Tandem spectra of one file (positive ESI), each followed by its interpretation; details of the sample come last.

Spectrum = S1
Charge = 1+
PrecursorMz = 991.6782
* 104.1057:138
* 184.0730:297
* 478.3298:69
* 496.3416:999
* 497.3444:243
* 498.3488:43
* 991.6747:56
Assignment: Ion formula C48H101N2O14P2+; adduct and structure open. Likely class: Glycerophospholipids. Estimated probability 0.98. Eluted at 396 s.
Peak assignments: m/z 991.6747 C48H101N2O14P2+ precursor; m/z 104.1057 C5H14NO+

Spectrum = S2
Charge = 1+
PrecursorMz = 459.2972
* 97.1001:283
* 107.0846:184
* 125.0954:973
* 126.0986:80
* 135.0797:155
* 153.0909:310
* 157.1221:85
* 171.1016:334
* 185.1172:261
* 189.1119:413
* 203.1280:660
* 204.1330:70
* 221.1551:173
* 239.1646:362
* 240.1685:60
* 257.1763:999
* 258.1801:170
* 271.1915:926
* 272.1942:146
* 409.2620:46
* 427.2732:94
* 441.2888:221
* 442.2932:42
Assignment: Ion C24H43O8+, likely [M+H]+ of C24H42O8; structure open. Likely class: Fatty Acyls. Estimated probability 0.99. Eluted at 400 s.
Peak assignments: m/z 271.1915 C15H27O4+; m/z 257.1763 C14H25O4+; m/z 239.1646 C14H23O3+; m/z 221.1551 C14H21O2+; m/z 203.1280 C10H19O4+; m/z 189.1119 C9H17O4+; m/z 185.1172 C10H17O3+; m/z 171.1016 C9H15O3+; m/z 157.1221 C9H17O2+; m/z 153.0909 C9H13O2+; m/z 135.0797 C9H11O+; m/z 125.0954 C8H13O+; m/z 107.0846 C8H11+; m/z 97.1001 C7H13+
Possible structures for C24H42O8 [M+H]+ (probability): COC(=O)CCCCCCCC(=O)OCC(C)(C)COC(=O)CCCCCCCC(=O)O (in silico), p=0.19; other, p=0.81

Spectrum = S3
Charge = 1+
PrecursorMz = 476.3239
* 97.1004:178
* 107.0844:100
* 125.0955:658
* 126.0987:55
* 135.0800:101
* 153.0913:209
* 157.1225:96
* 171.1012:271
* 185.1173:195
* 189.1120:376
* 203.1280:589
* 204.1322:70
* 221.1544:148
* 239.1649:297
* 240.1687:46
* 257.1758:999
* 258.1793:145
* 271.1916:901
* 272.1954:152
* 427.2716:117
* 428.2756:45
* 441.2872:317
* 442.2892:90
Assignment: Ion formula C24H46NO8+; adduct and structure open. Likely class: Fatty Acyls. Estimated probability 1.00. Eluted at 401 s.
Peak assignments: m/z 441.2872 C24H41O7+; m/z 427.2716 C23H39O7+; m/z 271.1916 C15H27O4+; m/z 239.1649 C14H23O3+; m/z 221.1544 C14H21O2+; m/z 203.1280 C10H19O4+; m/z 189.1120 C9H17O4+; m/z 185.1173 C10H17O3+; m/z 171.1012 C9H15O3+; m/z 157.1225 C9H17O2+; m/z 153.0913 C9H13O2+; m/z 135.0800 C9H11O+; m/z 125.0955 C8H13O+; m/z 107.0844 C8H11+; m/z 97.1004 C7H13+

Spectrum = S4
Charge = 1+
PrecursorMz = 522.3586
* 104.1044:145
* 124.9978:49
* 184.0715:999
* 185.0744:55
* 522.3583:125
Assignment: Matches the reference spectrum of LPC 18:1: C26H52NO7P, ion [M+H]+. Double-bond position and branching are not determined. Belongs to lysophosphatidylcholine. Eluted at 403 s.
Peak assignments: m/z 522.3583 C26H53NO7P+ precursor; m/z 124.9978 C2H6O4P+

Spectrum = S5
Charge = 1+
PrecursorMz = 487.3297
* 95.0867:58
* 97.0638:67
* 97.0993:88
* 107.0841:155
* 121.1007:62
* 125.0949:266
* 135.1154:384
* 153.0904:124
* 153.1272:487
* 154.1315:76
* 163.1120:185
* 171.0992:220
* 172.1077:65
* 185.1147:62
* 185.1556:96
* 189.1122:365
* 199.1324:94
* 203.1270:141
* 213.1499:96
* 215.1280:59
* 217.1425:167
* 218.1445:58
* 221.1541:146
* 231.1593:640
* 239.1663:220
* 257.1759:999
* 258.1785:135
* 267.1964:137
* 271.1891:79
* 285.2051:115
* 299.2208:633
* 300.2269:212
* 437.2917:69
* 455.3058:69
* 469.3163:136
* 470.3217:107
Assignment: Ion formula C26H47O8+; adduct and structure open. This ion alone may not settle the call. Estimated probability 0.90. Eluted at 433 s.
Peak assignments: m/z 469.3163 C26H45O7+; m/z 437.2917 C25H41O6+; m/z 299.2208 C17H31O4+; m/z 285.2051 C16H29O4+; m/z 271.1891 C15H27O4+; m/z 267.1964 C16H27O3+; m/z 257.1759 C14H25O4+; m/z 231.1593 C12H23O4+; m/z 221.1541 C14H21O2+; m/z 217.1425 C11H21O4+; m/z 215.1280 C11H19O4+; m/z 213.1499 C12H21O3+; m/z 203.1270 C10H19O4+; m/z 199.1324 C11H19O3+; m/z 189.1122 C9H17O4+; m/z 185.1147 C10H17O3+; m/z 171.0992 C9H15O3+; m/z 163.1120 C11H15O+; m/z 153.1272 C10H17O+; m/z 153.0904 C9H13O2+; m/z 135.1154 C10H15+; m/z 125.0949 C8H13O+; m/z 121.1007 C9H13+; m/z 107.0841 C8H11+; m/z 97.0993 C7H13+; m/z 97.0638 C6H9O+; m/z 95.0867 C7H11+

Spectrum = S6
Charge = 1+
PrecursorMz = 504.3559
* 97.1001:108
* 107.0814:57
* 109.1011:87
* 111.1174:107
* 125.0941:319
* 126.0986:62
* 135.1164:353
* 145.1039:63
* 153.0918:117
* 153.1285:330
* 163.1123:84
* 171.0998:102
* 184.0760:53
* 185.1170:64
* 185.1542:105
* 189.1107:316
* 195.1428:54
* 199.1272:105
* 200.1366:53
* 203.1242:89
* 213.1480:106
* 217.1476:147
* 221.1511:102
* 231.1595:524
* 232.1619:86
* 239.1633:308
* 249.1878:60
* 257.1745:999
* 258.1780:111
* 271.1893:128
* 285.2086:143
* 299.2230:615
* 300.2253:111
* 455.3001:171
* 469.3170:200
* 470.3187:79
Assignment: Ion C26H50NO8+, likely [M+NH4]+ of C26H46O8; structure open. Estimated probability 0.94. Eluted at 433 s.
Peak assignments: m/z 469.3170 C26H45O7+; m/z 455.3001 C25H43O7+; m/z 299.2230 C17H31O4+; m/z 271.1893 C15H27O4+; m/z 257.1745 C14H25O4+; m/z 239.1633 C14H23O3+; m/z 231.1595 C12H23O4+; m/z 221.1511 C14H21O2+; m/z 213.1480 C12H21O3+; m/z 189.1107 C9H17O4+; m/z 185.1542 C11H21O2+; m/z 185.1170 C10H17O3+; m/z 171.0998 C9H15O3+; m/z 163.1123 C11H15O+; m/z 153.1285 C10H17O+; m/z 153.0918 C9H13O2+; m/z 135.1164 C10H15+; m/z 125.0941 C8H13O+; m/z 111.1174 C8H15+; m/z 109.1011 C8H13+; m/z 97.1001 C7H13+
Possible structures for C26H46O8 [M+NH4]+ (probability): O=C(O)CCCCCCCCCCC(=O)OCCOC(=O)CCCCCCCCCCC(=O)O, p=0.12; other, p=0.88

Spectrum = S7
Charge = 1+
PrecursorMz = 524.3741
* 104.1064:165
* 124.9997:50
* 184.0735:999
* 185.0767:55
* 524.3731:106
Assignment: Lipid: LPC 18:0 (C26H54NO7P, [M+H]+). Eluted at 435 s.
Peak assignments: m/z 524.3731 C26H55NO7P+ precursor; m/z 124.9997 C2H6O4P+; m/z 104.1064 C5H14NO+

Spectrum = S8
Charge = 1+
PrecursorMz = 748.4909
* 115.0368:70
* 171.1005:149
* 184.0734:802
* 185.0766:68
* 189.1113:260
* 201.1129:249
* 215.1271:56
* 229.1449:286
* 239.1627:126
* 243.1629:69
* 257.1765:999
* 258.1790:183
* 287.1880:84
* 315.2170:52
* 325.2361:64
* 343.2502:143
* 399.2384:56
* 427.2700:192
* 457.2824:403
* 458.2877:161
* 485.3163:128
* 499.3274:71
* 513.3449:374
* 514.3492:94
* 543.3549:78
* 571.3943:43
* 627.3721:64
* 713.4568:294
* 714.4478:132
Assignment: Level 3: PC 34:7 | C42H70NO8P | [M+H]+. Only the total of carbons and double bonds is known. Eluted at 438 s.
Peak assignments: m/z 714.4478 C41H65NO7P+; m/z 713.4568 C42H66O7P+; m/z 543.3549 C33H52O4P+; m/z 325.2361 C19H33O4+; m/z 315.2170 C17H31O5+; m/z 239.1627 C14H23O3+; m/z 215.1271 C11H19O4+; m/z 201.1129 C10H17O4+; m/z 189.1113 C9H17O4+; m/z 171.1005 C9H15O3+; m/z 115.0368 C5H7O3+

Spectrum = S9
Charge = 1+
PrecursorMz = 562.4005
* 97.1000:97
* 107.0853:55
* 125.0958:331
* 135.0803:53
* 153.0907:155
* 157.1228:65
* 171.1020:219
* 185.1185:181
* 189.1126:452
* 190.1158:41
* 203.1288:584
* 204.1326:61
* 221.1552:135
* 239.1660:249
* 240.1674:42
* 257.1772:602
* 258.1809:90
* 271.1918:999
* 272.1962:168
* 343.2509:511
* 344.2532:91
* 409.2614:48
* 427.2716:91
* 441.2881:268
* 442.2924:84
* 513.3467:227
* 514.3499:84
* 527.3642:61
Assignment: Ion formula C29H56NO9+; adduct and structure open. Likely class: Fatty Acyls. Estimated probability 0.99. Eluted at 442 s.
Peak assignments: m/z 221.1552 C14H21O2+; m/z 203.1288 C10H19O4+; m/z 189.1126 C9H17O4+; m/z 171.1020 C9H15O3+; m/z 157.1228 C9H17O2+; m/z 153.0907 C9H13O2+; m/z 135.0803 C9H11O+; m/z 125.0958 C8H13O+; m/z 107.0853 C8H11+; m/z 97.1000 C7H13+

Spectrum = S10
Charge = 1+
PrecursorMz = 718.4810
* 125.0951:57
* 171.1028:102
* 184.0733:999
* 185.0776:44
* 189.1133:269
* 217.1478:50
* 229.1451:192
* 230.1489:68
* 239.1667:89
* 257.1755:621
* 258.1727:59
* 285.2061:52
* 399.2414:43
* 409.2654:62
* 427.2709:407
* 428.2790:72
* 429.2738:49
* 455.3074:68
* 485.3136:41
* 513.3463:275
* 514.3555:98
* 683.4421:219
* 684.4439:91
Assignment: The ion is best explained as C41H69NO7P+. Eluted at 446 s.
Peak assignments: m/z 683.4421 C41H64O6P+; m/z 513.3463 C32H50O3P+; m/z 485.3136 C30H46O3P+; m/z 285.2061 C16H29O4+; m/z 257.1755 C14H25O4+; m/z 125.0951 C8H13O+

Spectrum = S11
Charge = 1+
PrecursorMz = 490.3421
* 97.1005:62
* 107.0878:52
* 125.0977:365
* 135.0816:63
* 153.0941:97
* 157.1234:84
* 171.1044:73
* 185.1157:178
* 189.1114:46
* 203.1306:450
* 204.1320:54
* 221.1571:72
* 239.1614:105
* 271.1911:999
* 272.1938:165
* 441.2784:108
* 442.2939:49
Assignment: Ion formula C25H48NO8+; adduct and structure open. Likely class: Fatty Acyls. Estimated probability 0.99. Eluted at 447 s.
Peak assignments: m/z 441.2784 C24H41O7+; m/z 271.1911 C15H27O4+; m/z 239.1614 C14H23O3+; m/z 189.1114 C9H17O4+; m/z 185.1157 C10H17O3+; m/z 157.1234 C9H17O2+; m/z 135.0816 C9H11O+; m/z 97.1005 C7H13+

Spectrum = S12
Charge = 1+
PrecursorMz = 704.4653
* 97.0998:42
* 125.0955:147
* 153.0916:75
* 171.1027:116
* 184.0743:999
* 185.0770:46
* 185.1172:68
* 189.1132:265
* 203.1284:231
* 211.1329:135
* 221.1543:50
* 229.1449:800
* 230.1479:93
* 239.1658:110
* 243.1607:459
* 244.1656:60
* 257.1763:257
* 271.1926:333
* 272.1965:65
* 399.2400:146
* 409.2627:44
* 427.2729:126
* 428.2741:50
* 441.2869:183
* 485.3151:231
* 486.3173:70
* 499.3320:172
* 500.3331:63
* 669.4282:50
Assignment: [M+H]+ of PC O-32:8, C40H66NO7P (rule-based lipid annotation). Eluted at 462 s.
Peak assignments: m/z 669.4282 C40H62O6P+; m/z 499.3320 C31H48O3P+; m/z 485.3151 C30H46O3P+; m/z 221.1543 C14H21O2+; m/z 211.1329 C12H19O3+; m/z 203.1284 C10H19O4+; m/z 189.1132 C9H17O4+; m/z 185.1172 C10H17O3+; m/z 153.0916 C9H13O2+; m/z 125.0955 C8H13O+; m/z 97.0998 C7H13+

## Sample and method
Organism: Homo sapiens
Instrument: maXis
Material: plasma
Dataset: S aureus infection biomarkers
